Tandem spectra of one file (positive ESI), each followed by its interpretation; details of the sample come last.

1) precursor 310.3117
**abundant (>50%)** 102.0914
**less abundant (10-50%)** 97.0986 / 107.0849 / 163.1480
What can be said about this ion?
The ion is C20H40NO+. It comes off at 571 s.

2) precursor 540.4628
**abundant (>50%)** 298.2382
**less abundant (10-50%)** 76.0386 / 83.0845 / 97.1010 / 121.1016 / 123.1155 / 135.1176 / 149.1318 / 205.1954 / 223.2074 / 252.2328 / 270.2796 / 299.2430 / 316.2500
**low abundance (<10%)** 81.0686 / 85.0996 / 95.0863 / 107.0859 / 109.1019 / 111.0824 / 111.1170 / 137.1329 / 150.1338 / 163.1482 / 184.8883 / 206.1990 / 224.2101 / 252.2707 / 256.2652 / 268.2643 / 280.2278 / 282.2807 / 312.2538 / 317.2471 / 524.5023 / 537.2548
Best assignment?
C32H62NO5+; most likely C32H61NO5 as [M+H]+. No structure assigned. Likely class: Carboxylic acids and derivatives. It comes off at 611 s.
Chance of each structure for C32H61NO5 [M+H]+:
  0.47 CC(C)CCCCCCCCCCCC(=O)OC(CCCCCCCCCC(C)C)CC(=O)NCC(=O)O
  0.19 2-(8-pentadecanoyloxypentadecanoylamino)acetic acid, CCCCCCCCCCCCCCC(=O)OC(CCCCCCC)CCCCCCC(=O)NCC(=O)O
  0.34 other

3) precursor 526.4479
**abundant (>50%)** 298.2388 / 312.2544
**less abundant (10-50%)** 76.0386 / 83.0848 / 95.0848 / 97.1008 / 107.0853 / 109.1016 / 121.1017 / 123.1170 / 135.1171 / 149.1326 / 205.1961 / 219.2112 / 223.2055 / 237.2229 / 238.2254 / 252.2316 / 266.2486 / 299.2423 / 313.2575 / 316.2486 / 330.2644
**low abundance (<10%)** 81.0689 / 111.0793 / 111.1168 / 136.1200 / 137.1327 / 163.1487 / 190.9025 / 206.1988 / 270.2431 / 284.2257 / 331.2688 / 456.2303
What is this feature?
C31H60NO5+; most likely C31H59NO5 as [M+H]+. No structure assigned. Likely class: Carboxylic acids and derivatives. It comes off at 598 s.
Chance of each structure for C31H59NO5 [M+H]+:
  0.11 2-(8-tetradecanoyloxypentadecanoylamino)acetic acid, CCCCCCCCCCCCCC(=O)OC(CCCCCCC)CCCCCCC(=O)NCC(=O)O
  0.04 CC(C)CCCCCCCCCCC(CC(=O)NCC(=O)O)OC(=O)CCCCCCCCCC(C)C (in silico)
  0.04 2-(8-tridecanoyloxyhexadecanoylamino)acetic acid, CCCCCCCCCCCCC(=O)OC(CCCCCCCC)CCCCCCC(=O)NCC(=O)O
  0.03 CCCCCCCCCCCCCC(CC(=O)NCC(=O)O)OC(=O)CCCCCCCCCCCC (in silico)
  0.03 CC(C)CCCCCCCCCCC(=O)OC(CCCCCCCCCC(C)C)CC(=O)NCC(=O)O (in silico)
  0.75 other

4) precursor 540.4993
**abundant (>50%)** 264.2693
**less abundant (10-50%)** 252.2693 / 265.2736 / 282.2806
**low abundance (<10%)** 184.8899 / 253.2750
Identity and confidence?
The ion is C33H66NO4+. Likely class: Sphingolipids. It comes off at 590 s.

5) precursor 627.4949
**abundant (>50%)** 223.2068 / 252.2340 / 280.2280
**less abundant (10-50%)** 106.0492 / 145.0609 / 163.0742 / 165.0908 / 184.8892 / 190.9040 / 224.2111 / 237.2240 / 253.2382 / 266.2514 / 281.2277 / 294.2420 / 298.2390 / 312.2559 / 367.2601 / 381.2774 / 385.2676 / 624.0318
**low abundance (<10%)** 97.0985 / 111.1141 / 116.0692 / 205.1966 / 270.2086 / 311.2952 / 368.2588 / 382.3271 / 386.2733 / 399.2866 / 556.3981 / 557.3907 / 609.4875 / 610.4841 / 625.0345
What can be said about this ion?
C35H67N2O7+; most likely C35H66N2O7 as [M+H]+. No structure assigned. It comes off at 587 s.
Chance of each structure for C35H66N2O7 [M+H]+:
  0.13 CCCCCCCCCCCCCCC(=O)OC(CCCCCCC)CCCCCCC(=O)NCC(=O)NC(CO)C(=O)O
  0.12 CC(C)CCCCCCCCCCCC(=O)OC(CCCCCCCCCC(C)C)CC(=O)NCC(=O)NC(CO)C(=O)O (in silico)
  0.09 NAGlySer 14:0/16:0, CCCCCCCCCCCCCC(=O)OC(CCCCCCCC)CCCCCCC(=O)NCC(=O)NC(CO)C(=O)O
  0.66 other

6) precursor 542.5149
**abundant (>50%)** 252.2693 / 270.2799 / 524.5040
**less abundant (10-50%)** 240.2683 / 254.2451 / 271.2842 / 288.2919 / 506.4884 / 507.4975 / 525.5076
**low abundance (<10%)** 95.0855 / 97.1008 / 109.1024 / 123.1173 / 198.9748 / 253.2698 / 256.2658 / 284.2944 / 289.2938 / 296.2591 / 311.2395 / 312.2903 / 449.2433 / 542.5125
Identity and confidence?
C33H68NO4+; most likely C33H67NO4 as [M+H]+. No structure assigned. Likely class: Sphingolipids. It comes off at 605 s.

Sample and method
Organism or sample type: Kyphosus hawaiiensis
Instrument: maXis
Preparation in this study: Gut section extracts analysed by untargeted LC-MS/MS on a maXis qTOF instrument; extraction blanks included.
Setting: farmed
Material: hindgut
Treatment: Sargassum diet
Project: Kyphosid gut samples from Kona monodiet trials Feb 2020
